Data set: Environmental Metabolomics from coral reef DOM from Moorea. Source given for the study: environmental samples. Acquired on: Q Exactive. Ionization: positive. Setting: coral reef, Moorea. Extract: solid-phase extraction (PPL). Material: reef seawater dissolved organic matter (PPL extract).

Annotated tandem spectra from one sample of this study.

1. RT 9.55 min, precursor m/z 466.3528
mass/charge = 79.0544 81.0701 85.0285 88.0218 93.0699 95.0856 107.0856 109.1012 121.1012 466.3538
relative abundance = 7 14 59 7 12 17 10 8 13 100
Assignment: Main product ions: 95.0856 C7H11+, 85.0285 C4H5O2+, 81.0701 C6H9+. Level 3: CAR 20:3;O | C27H47NO5 | [M+H]+.

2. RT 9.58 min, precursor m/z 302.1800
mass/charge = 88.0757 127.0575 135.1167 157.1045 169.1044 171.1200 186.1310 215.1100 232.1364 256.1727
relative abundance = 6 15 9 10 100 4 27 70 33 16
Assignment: Ion C15H28NO3S+, likely [M+H]+ of C15H27NO3S; structure open. (p = 0.96)

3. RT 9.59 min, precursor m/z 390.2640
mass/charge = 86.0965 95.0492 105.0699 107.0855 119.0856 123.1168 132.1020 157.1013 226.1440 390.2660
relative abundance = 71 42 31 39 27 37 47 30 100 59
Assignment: Assigned ions: 226.1440 C12H20NO3+, 132.1020 C6H14NO2+, 95.0492 C6H7O+, 86.0965 C5H12N+. The ion is C23H36NO4+. (p = 0.91)

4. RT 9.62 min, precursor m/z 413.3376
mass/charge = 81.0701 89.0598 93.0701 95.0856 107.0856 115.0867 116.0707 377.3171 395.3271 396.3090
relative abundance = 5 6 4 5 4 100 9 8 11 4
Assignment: Ion C23H45N2O4+, likely [M+H]+ of C23H44N2O4; structure open. (p = 0.97)

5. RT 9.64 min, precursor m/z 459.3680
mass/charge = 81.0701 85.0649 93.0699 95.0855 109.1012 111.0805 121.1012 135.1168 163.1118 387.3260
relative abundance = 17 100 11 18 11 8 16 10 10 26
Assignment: Peaks explained: 387.3260 C26H43O2+, 95.0855 C7H11+, 85.0649 C5H9O+. Ion C26H51O6+, likely [M+H]+ of C26H50O6; structure open. (p = 0.72)

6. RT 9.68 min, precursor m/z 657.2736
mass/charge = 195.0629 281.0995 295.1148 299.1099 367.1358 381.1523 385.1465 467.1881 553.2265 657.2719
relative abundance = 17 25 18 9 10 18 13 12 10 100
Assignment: Fragment formulas: 381.1523 C17H26NaO8+, 295.1148 C13H20NaO6+, 281.0995 C12H18NaO6+, 195.0629 C8H12NaO4+. Ion C29H46NaO15+, likely [M+Na]+ of C29H46O15; structure open. (p = 0.98).
Structure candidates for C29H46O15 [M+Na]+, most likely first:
COC(=O)CC(C)OC(=O)CC(C)OC(=O)CC(C)OC(=O)CC(C)OC(=O)CC(C)OC(=O)CC(C)OC(=O)CC(C)O (in silico): 0.18
none of these: 0.82

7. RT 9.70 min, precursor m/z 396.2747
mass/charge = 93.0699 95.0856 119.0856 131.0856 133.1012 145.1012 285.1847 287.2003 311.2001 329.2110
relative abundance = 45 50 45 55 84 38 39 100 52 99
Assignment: The ion is C22H38NO5+. (p = 1.00)

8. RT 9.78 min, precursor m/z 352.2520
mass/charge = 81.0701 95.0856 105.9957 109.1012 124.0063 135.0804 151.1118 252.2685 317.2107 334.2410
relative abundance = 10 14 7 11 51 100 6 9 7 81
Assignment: Ion C17H38NO4S+, likely [M+H]+ of C17H37NO4S; structure open. Likely class: Organic sulfonic acids and derivatives. (p = 0.91).
Structure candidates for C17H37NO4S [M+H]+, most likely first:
Capnine, CC(C)CCCCCCCCCCCC(O)C(N)CS(=O)(=O)O: 0.30
CCCCCCCCCCCCCCC(O)C(N)CS(=O)(=O)O (in silico): 0.08
none of these: 0.62

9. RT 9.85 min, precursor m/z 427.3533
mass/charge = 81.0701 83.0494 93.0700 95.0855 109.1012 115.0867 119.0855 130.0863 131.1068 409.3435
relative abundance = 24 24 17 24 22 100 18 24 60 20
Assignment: Best ion formula, uncertain: C24H47N2O4+. (p = 0.59)

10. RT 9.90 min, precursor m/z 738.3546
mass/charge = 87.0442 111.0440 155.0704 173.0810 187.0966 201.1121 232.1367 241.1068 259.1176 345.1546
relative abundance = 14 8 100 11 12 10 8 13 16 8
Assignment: Peaks explained: 259.1176 C12H19O6+, 155.0704 C8H11O3+. Ion C33H56NO17+, likely [M+NH4]+ of C33H52O17; structure open. Likely class: Carboxylic acids and derivatives. (p = 0.93).
Structure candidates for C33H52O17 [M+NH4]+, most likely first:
COC(=O)CC(C)OC(=O)CC(C)OC(=O)CC(C)OC(=O)CC(C)OC(=O)CC(C)OC(=O)CC(C)OC(=O)CC(C)OC(=O)CC(C)O (in silico): 0.19
none of these: 0.81

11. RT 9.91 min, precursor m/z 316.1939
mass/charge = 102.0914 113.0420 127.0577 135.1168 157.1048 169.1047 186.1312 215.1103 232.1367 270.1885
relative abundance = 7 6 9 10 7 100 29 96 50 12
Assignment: Fragment formulas: 215.1103 C11H19O2S+, 169.1047 C10H17S+. Ion C16H30NO3S+, likely [M+H]+ of C16H29NO3S; structure open. (p = 0.94)

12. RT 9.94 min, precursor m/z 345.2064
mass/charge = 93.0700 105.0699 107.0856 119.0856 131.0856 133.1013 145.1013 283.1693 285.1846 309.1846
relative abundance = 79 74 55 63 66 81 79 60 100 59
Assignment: The ion is C21H29O4+. (p = 1.00)

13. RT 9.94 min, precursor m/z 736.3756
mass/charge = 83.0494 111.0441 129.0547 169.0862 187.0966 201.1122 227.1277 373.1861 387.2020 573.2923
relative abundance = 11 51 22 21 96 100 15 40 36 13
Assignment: Main product ions: 201.1122 C10H17O4+, 187.0966 C9H15O4+, 111.0441 C6H7O2+. Ion C34H58NO16+, likely [M+NH4]+ of C34H54O16; structure open. (p = 0.93)

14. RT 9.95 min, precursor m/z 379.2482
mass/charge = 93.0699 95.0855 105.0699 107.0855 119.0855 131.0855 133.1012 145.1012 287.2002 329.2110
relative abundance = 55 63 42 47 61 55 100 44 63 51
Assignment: Ion C22H35O5+, likely [M+H]+ of C22H34O5; structure open. (p = 0.98)

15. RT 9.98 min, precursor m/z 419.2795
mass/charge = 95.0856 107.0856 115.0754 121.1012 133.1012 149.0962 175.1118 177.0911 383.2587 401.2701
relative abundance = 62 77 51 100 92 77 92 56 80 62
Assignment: The ion is C25H39O5+. (p = 1.00)

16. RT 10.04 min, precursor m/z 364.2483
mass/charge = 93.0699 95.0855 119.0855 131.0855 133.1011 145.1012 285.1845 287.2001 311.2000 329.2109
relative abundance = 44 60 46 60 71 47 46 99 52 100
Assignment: Fragment formulas: 329.2109 C21H29O3+, 287.2001 C19H27O2+, 133.1011 C10H13+. Ion C21H34NO4+, likely [M+NH4]+ of C21H30O4; structure open. (p = 0.97)

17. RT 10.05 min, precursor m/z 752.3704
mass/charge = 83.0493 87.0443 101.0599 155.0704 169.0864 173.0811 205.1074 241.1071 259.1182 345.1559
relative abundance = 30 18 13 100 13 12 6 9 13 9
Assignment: Ion C34H58NO17+, likely [M+NH4]+ of C34H54O17; structure open. (p = 0.92).
Structure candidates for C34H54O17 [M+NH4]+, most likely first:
CCOC(=O)CC(C)OC(=O)CC(C)OC(=O)CC(C)OC(=O)CC(C)OC(=O)CC(C)OC(=O)CC(C)OC(=O)CC(C)OC(=O)CC(C)O (in silico): 0.10
none of these: 0.90

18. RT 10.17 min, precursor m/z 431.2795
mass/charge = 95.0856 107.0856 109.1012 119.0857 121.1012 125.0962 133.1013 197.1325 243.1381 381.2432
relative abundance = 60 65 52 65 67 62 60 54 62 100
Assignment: The ion is C26H39O5+. (p = 1.00)

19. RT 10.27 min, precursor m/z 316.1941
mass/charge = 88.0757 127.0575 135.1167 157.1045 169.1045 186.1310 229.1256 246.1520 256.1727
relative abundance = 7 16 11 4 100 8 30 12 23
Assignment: Ion C16H30NO3S+, likely [M+H]+ of C16H29NO3S; structure open. Likely class: Carboxylic acids and derivatives. (p = 0.89)

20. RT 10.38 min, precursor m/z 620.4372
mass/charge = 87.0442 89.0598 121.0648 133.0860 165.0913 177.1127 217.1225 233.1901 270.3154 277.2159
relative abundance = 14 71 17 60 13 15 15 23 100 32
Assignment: The ion is C32H62NO10+. (p = 1.00)

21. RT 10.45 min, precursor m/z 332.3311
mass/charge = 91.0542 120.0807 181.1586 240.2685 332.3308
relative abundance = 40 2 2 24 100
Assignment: The ion is C23H42N+. Likely class: Benzene and substituted derivatives. (p = 1.00)

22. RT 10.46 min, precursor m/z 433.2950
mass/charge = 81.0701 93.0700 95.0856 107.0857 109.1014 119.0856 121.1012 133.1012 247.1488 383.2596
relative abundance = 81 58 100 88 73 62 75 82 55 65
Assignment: Fragments: 107.0857 C8H11+, 95.0856 C7H11+. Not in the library, but it fragments like terpestacin (CC1=CCC2(C)C(=O)C(=O)C(=C(C)CO)C2CCC(C)C(O)CCC(C)=CCC1) offset by +30.0106 = +CH2O. That gives C26H40O5 ([M+H]+). The link is tentative.

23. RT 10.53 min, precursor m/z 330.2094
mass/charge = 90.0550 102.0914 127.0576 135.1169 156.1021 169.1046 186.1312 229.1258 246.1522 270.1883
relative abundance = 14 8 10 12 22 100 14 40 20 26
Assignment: Ion C17H32NO3S+, likely [M+H]+ of C17H31NO3S; structure open. (p = 0.92)

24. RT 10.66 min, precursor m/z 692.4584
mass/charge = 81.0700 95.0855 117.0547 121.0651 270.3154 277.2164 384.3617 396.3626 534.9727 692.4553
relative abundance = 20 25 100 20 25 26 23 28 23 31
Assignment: The ion is C35H66NO12+. (p = 0.99)

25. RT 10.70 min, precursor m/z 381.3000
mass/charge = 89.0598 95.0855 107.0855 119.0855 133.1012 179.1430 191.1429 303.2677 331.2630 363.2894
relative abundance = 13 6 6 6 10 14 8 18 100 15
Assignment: Fragment formulas: 363.2894 C23H39O3+, 331.2630 C22H35O2+, 303.2677 C21H35O+, 191.1429 C13H19O+, 179.1430 C12H19O+, 133.1012 C10H13+. The ion is C23H41O4+. (p = 1.00)

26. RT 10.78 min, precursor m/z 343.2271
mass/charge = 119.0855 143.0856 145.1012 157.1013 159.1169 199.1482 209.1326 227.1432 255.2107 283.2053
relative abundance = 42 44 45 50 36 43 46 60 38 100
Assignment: The ion is C22H31O3+. (p = 1.00)

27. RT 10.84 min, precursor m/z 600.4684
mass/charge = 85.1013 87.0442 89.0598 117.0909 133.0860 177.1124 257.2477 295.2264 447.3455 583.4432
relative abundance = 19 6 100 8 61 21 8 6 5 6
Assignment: Ion C30H66NO10+, likely [M+NH4]+ of C30H62O10; structure open. Likely class: Organooxygen compounds. (p = 0.95).
Structure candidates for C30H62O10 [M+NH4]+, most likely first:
CCCCCCCCCCOCC(C)OCC(C)OCCOCCOCCOCCOCCOCCOCCO: 0.51
Polidocanol, CCCCCCCCCCCCOCCOCCOCCOCCOCCOCCOCCOCCOCCO: 0.03
none of these: 0.46

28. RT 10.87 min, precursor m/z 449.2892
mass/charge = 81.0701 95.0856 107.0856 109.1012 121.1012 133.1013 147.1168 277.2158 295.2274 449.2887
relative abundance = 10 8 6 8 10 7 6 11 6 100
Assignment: The ion is C26H41O6+. (p = 0.91)

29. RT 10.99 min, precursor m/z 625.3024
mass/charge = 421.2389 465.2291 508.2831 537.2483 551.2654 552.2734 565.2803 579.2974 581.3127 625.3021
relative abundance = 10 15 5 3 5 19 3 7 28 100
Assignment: Ion C36H41N4O6+, likely [M+H]+ of C36H40N4O6; structure open. Likely class: Tetrapyrroles and derivatives. (p = 0.97).
Structure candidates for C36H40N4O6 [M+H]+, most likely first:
C=Cc1c(C)c2cc3nc(c(CC(=O)OC)c4nc(cc5[nH]c(cc1[nH]2)c(C)c5CC)C(C)=C4C(=O)O)C(CCC(=O)OC)C3C: 0.22
none of these: 0.78

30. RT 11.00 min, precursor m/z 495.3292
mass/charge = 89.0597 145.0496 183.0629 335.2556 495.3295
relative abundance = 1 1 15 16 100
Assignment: Fragment formulas: 335.2556 C19H36NaO3+, 183.0629 C7H12NaO4+, 145.0496 C6H9O4+. Ion C26H48NaO7+, likely [M+Na]+ of C26H48O7; structure open. (p = 0.93)

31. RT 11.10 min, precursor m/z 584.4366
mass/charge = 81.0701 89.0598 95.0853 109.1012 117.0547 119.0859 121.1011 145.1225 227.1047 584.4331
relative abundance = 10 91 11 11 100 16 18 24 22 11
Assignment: Main product ions: 145.1225 C8H17O2+, 121.1011 C9H13+, 117.0547 C5H9O3+, 89.0598 C4H9O2+. Ion C29H62NO10+, likely [M+NH4]+ of C29H58O10; structure open. (p = 0.95).
Structure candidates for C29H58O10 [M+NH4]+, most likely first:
CCCCCCCCCCCCOCCOCCOCCOCCOCCOCCOCCOCC(=O)OC: 0.11
none of these: 0.89

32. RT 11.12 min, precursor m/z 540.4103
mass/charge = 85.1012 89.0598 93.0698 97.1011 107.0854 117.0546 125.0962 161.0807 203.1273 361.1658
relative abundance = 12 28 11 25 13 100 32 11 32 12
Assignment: Ion C27H58NO9+, likely [M+NH4]+ of C27H54O9; structure open. Likely class: Carboxylic acids and derivatives. (p = 0.94).
Structure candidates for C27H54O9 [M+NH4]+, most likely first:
CCCCCCCCCCCCOCCOCCOCCOCCOCCOCCOCC(=O)OC: 0.53
none of these: 0.47

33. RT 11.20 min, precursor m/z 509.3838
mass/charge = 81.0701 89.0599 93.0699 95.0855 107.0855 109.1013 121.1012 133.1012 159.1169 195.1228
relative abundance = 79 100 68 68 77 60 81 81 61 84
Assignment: Ion C30H53O6+, likely [M+H]+ of C30H52O6; structure open. (p = 0.94)

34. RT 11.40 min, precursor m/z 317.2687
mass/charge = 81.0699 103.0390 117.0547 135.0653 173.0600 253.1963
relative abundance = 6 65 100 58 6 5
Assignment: Ion C18H37O4+, likely [M+H]+ of C18H36O4; structure open. (p = 0.97)

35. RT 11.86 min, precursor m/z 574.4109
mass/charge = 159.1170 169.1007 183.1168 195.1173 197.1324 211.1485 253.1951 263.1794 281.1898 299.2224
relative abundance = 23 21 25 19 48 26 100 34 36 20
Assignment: Fragment formulas: 281.1898 C20H25O+, 263.1794 C20H23+, 253.1951 C19H25+, 197.1324 C15H17+. The ion is C34H56NO6+. (p = 1.00)

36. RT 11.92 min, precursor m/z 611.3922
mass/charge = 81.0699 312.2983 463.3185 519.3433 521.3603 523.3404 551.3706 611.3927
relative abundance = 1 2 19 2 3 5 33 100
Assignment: Ion C35H56NaO7+, likely [M+Na]+ of C35H56O7; structure open. (p = 0.96)

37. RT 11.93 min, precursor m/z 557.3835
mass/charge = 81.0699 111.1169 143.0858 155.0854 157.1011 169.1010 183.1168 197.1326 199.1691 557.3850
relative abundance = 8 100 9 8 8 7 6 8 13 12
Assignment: Peaks explained: 199.1691 C12H23O2+, 143.0858 C11H11+, 111.1169 C8H15+. The ion is C34H53O6+. (p = 0.98)

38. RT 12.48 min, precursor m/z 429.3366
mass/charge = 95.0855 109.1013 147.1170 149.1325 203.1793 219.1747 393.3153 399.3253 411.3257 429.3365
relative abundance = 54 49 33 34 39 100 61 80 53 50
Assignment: Peaks explained: 399.3253 C27H43O2+, 393.3153 C28H41O+, 219.1747 C15H23O+. The ion is C28H45O3+. (p = 0.99)

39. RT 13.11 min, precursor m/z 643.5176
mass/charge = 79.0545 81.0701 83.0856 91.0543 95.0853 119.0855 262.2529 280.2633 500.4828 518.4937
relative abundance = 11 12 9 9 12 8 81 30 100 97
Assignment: Ion C36H72N2O5P+, likely [M+H]+ of C36H71N2O5P; structure open. (p = 0.72).
Structure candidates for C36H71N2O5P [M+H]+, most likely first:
CCCCCCCCCC=CCCC=CC(O)C(COP(=O)(O)CCN)NC(=O)CCCCCCCCCCCCCCC: 0.34
none of these: 0.66
